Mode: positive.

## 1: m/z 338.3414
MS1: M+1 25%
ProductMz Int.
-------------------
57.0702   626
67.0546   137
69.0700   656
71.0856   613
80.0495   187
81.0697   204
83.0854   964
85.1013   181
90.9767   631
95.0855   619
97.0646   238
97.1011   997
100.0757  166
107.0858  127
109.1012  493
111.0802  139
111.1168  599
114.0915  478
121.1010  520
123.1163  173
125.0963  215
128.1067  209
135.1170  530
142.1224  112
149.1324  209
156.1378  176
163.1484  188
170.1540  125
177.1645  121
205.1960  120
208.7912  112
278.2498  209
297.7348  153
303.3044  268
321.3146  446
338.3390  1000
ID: [M+H]+ of FA 22:1 amide, C22H43NO; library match, given at the level the spectrum supports. Compound class: fatty acid amide. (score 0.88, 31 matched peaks). Eluted at 27.2 min. Energy setting: 27.5.
Peaks:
338.3390 precursor
321.3146 C22H41O+ (NH3 lost)
303.3044 C22H39+ (H2O + NH3 lost)
177.1645 C13H21+
170.1540 C10H20NO+
163.1484 C12H19+
156.1378 C9H18NO+
149.1324 C11H17+
142.1224 C8H16NO+
135.1170 C10H15+
128.1067 C7H14NO+
125.0963 C8H13O+
123.1163 C9H15+
121.1010 C9H13+
114.0915 C6H12NO+
111.1168 C8H15+
111.0802 C7H11O+
109.1012 C8H13+
107.0858 C8H11+
100.0757 C5H10NO+
97.1011 C7H13+
97.0646 C6H9O+
95.0855 C7H11+
85.1013 C6H13+
83.0854 C6H11+
81.0697 C6H9+
71.0856 C5H11+
69.0700 C5H9+
67.0546 C5H7+
57.0702 C4H9+

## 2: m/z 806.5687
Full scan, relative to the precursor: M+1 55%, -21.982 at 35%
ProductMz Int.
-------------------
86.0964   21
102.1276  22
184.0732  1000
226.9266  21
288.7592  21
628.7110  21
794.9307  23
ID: phosphatidylcholine; PC 38:6; C46H80NO8P; [M+H]+. Eluted at 27.3 min. Energy setting: 27.5.

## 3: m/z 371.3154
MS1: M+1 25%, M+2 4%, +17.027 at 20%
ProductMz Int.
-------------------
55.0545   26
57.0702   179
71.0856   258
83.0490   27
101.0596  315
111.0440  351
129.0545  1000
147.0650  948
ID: C22H42O4, seen as [M+H]+. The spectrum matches Di(2-ethylhexyl) adipate, CCCCC(CC)COC(=O)CCCCC(=O)OCC(CC)CCCC (MSI level 2). Class: Lipids and lipid-like molecules > Fatty Acyls. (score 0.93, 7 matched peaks). Eluted at 27.2 min. Energy setting: 27.5.
Peaks:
147.0650 C6H11O4+
129.0545 C6H9O3+
111.0440 C6H7O2+
101.0596 C5H9O2+
71.0856 C5H11+
57.0702 C4H9+ (piece *CCCC)
55.0545 C4H7+

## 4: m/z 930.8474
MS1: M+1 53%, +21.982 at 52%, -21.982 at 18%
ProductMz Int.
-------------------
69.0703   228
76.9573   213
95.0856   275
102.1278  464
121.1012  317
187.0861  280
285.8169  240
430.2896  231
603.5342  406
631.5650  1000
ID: Ion formula C59H112NO6+; adduct and structure open. Class: Glycerolipids. Estimated probability 0.97. Eluted at 27.2 min. Energy setting: 27.5.
Peaks:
631.5650 C41H75O4+
603.5342 C39H71O4+
121.1012 C9H13+
95.0856 C7H11+
69.0703 C5H9+

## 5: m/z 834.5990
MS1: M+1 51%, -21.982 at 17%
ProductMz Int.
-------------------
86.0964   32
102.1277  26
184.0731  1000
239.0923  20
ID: Fragments are those of a phosphatidylcholine. Mass fits PC 40:6, C48H84NO8P, as [M+H]+. Sum composition; the individual chains are not resolved. Eluted at 27.1 min. Energy setting: 27.5.

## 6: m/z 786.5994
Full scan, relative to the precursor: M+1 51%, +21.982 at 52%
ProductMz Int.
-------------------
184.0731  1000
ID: Level 3: PC 36:2 | C44H84NO8P | [M+H]+. Eluted at 27.1 min. Energy setting: 27.5.

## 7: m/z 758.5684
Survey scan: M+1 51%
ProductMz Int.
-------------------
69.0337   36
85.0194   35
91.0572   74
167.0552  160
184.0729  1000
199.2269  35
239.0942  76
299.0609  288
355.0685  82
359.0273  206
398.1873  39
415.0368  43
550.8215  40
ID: Fragments are those of a phosphatidylcholine. Mass fits PC 34:2, C42H80NO8P, as [M+H]+. Sum composition; the individual chains are not resolved. Eluted at 27.1 min. Energy setting: 27.5.

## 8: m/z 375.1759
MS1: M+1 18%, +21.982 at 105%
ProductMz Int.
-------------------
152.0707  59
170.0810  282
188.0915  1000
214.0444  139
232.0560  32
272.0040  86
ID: Ion formula C16H27N2O8+; adduct and structure open. Estimated probability 0.97. Eluted at 27.2 min. Energy setting: 27.5.
Peaks:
188.0915 C8H14NO4+
170.0810 C8H12NO3+
152.0707 C8H10NO2+

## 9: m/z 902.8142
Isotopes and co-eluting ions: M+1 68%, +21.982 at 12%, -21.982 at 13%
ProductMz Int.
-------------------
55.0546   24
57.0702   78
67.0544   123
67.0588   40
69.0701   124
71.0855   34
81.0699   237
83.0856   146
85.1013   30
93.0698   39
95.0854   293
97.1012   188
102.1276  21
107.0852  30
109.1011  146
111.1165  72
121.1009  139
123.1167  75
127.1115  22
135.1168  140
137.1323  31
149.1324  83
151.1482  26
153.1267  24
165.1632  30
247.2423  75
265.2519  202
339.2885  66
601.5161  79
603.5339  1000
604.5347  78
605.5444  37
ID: triacylglycerol; TG 54:3; C57H104O6; [M+NH4]+. Sum composition; the individual chains are not resolved. Eluted at 27.1 min. Energy setting: 27.5.
Peaks:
603.5339 C39H71O4+
601.5161 C39H69O4+
339.2885 C21H39O3+
265.2519 C18H33O+
247.2423 C18H31+
149.1324 C11H17+
135.1168 C10H15+
123.1167 C9H15+
121.1009 C9H13+
111.1165 C8H15+
109.1011 C8H13+
97.1012 C7H13+
95.0854 C7H11+
83.0856 C6H11+
81.0699 C6H9+
69.0701 C5H9+
67.0544 C5H7+
57.0702 C4H9+

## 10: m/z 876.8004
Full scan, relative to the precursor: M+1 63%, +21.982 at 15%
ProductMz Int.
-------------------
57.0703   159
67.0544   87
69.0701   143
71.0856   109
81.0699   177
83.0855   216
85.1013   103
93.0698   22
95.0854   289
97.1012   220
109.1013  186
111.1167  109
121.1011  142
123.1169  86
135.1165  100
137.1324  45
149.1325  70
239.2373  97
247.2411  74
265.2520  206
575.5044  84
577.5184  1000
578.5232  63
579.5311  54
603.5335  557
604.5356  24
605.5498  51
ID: Level 3: TG 52:2 | C55H102O6 | [M+NH4]+. Only the total of carbons and double bonds is known. Eluted at 27.2 min. Energy setting: 27.5.
Peaks:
605.5498 C39H73O4+
603.5335 C39H71O4+
577.5184 C37H69O4+
575.5044 C37H67O4+
265.2520 C18H33O+
247.2411 C18H31+
239.2373 C16H31O+
149.1325 C11H17+
137.1324 C10H17+
135.1165 C10H15+
123.1169 C9H15+
121.1011 C9H13+
111.1167 C8H15+
109.1013 C8H13+
97.1012 C7H13+
95.0854 C7H11+
85.1013 C6H13+
83.0855 C6H11+
81.0699 C6H9+
71.0856 C5H11+
69.0701 C5H9+
67.0544 C5H7+
57.0703 C4H9+

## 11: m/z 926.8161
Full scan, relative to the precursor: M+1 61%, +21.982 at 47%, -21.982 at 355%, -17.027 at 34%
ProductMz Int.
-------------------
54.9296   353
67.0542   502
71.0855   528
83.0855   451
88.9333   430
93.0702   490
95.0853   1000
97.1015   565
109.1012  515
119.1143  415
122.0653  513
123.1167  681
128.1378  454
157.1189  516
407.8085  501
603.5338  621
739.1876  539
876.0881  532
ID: Tentative composition C59H108NO6+. Eluted at 27.2 min. Energy setting: 27.5.
Peaks:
603.5338 C39H71O4+
123.1167 C9H15+
109.1012 C8H13+
97.1015 C7H13+
95.0853 C7H11+
93.0702 C7H9+
83.0855 C6H11+
71.0855 C5H11+
67.0542 C5H7+

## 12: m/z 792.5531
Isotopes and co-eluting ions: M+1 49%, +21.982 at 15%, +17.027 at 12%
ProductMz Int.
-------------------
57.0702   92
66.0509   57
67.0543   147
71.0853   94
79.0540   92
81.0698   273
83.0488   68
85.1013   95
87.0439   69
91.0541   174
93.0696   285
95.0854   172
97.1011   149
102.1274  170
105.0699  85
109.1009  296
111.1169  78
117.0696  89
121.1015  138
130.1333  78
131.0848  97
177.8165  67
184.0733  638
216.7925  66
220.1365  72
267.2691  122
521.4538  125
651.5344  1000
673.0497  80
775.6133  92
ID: Ion formula C45H79NO8P+; adduct and structure open. Class: Glycerophospholipids. Estimated probability 0.98. Eluted at 27.2 min. Energy setting: 27.5.
Peaks:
651.5344 C43H71O4+
521.4538 C33H61O4+
131.0848 C10H11+
121.1015 C9H13+
117.0696 C9H9+
111.1169 C8H15+
109.1009 C8H13+
105.0699 C8H9+
102.1274 C6H16N+
97.1011 C7H13+
95.0854 C7H11+
93.0696 C7H9+
91.0541 C7H7+
87.0439 C4H7O2+
85.1013 C6H13+
83.0488 C5H7O+
81.0698 C6H9+
79.0540 C6H7+
71.0853 C5H11+
67.0543 C5H7+
57.0702 C4H9+

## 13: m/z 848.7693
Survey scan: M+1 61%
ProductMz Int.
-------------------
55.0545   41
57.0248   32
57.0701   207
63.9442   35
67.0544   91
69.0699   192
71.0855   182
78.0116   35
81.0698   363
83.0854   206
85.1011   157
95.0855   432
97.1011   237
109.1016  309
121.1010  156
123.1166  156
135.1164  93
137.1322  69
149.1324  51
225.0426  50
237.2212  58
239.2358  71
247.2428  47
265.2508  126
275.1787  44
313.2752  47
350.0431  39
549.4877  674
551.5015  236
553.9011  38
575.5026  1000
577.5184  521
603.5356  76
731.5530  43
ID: Lipid: TG 50:2 (C53H98O6, [M+NH4]+). Only the total of carbons and double bonds is known. Eluted at 27.2 min. Energy setting: 27.5.
Peaks:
603.5356 C39H71O4+
577.5184 C37H69O4+
575.5026 C37H67O4+
551.5015 C35H67O4+
549.4877 C35H65O4+
275.1787 C21H23+
239.2358 C16H31O+
237.2212 C16H29O+
149.1324 C11H17+
137.1322 C10H17+
135.1164 C10H15+
123.1166 C9H15+
121.1010 C9H13+
109.1016 C8H13+
97.1011 C7H13+
95.0855 C7H11+
85.1011 C6H13+
83.0854 C6H11+
81.0698 C6H9+
71.0855 C5H11+
69.0699 C5H9+
67.0544 C5H7+
57.0701 C4H9+
55.0545 C4H7+

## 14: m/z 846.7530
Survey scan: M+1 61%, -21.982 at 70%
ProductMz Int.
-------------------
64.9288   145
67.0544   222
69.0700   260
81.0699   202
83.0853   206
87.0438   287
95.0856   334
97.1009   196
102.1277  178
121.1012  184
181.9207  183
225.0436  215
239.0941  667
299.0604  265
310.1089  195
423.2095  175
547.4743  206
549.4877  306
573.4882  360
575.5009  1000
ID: Ion formula C53H100NO6+; adduct and structure open. Class: Glycerolipids. Estimated probability 0.98. Eluted at 27.1 min. Energy setting: 27.5.
Peaks:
575.5009 C37H67O4+
573.4882 C37H65O4+
549.4877 C35H65O4+
121.1012 C9H13+
97.1009 C7H13+
95.0856 C7H11+
87.0438 C4H7O2+
83.0853 C6H11+
81.0699 C6H9+
69.0700 C5H9+
67.0544 C5H7+

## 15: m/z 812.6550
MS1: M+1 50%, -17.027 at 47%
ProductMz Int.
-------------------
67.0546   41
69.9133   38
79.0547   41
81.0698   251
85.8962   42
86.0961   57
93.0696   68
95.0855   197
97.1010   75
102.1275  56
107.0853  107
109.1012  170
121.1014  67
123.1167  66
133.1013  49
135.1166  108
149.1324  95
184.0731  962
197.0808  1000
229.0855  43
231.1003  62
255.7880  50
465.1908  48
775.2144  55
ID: Formula only (level 4): ion C47H91NO7P+; adduct uncertain. Eluted at 27.2 min. Energy setting: 27.5.
Peaks:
231.1003 C14H15O3+
229.0855 C14H13O3+
197.0808 C10H13O4+
149.1324 C11H17+
135.1166 C10H15+
133.1013 C10H13+
123.1167 C9H15+
121.1014 C9H13+
109.1012 C8H13+
107.0853 C8H11+
102.1275 C6H16N+
97.1010 C7H13+
95.0855 C7H11+
93.0696 C7H9+
86.0961 C5H12N+
81.0698 C6H9+
79.0547 C6H7+
67.0546 C5H7+

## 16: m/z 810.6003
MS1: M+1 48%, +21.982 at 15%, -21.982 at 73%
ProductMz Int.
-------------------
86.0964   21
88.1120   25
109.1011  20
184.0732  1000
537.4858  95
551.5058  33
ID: Fragments are those of a phosphatidylcholine. Mass fits PC 38:4, C46H84NO8P, as [M+H]+. Only the total of carbons and double bonds is known. Eluted at 27.2 min. Energy setting: 27.5.
Peaks:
537.4858 C34H65O4+

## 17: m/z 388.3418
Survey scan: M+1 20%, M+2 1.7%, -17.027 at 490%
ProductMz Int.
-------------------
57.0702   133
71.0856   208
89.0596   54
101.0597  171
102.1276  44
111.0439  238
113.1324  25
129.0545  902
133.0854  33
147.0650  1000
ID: Ion formula C22H46NO4+; adduct and structure open. Class: Fatty Acyls. Estimated probability 1.00. Eluted at 27.2 min. Energy setting: 27.5.
Peaks:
147.0650 C6H11O4+
129.0545 C6H9O3+
111.0439 C6H7O2+
101.0597 C5H9O2+
71.0856 C5H11+
57.0702 C4H9+

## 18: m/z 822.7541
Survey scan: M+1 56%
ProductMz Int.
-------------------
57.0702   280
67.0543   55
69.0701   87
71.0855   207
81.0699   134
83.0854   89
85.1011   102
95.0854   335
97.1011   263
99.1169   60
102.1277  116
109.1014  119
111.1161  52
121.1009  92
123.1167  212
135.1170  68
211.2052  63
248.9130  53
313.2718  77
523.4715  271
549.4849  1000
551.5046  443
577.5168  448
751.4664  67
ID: Ion formula C51H100NO6+; adduct and structure open. Class: Glycerolipids. Estimated probability 1.00. Eluted at 27.2 min. Energy setting: 27.5.
Peaks:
577.5168 C37H69O4+
551.5046 C35H67O4+
549.4849 C35H65O4+
523.4715 C33H63O4+
211.2052 C14H27O+
135.1170 C10H15+
123.1167 C9H15+
121.1009 C9H13+
111.1161 C8H15+
109.1014 C8H13+
99.1169 C7H15+
97.1011 C7H13+
95.0854 C7H11+
85.1011 C6H13+
83.0854 C6H11+
81.0699 C6H9+
71.0855 C5H11+
69.0701 C5H9+
67.0543 C5H7+
57.0702 C4H9+

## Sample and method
Mass spectrometer: Thermo Q Exactive Orbitrap
Run type: pooled QC
Method: positive mode
Sample metadata: sample source: Heart; treatment: Control Diet; chromatography: Reversed phase; Imtakt Cadenza CD-C18 (150 x 2.1mm, 3um)
Study: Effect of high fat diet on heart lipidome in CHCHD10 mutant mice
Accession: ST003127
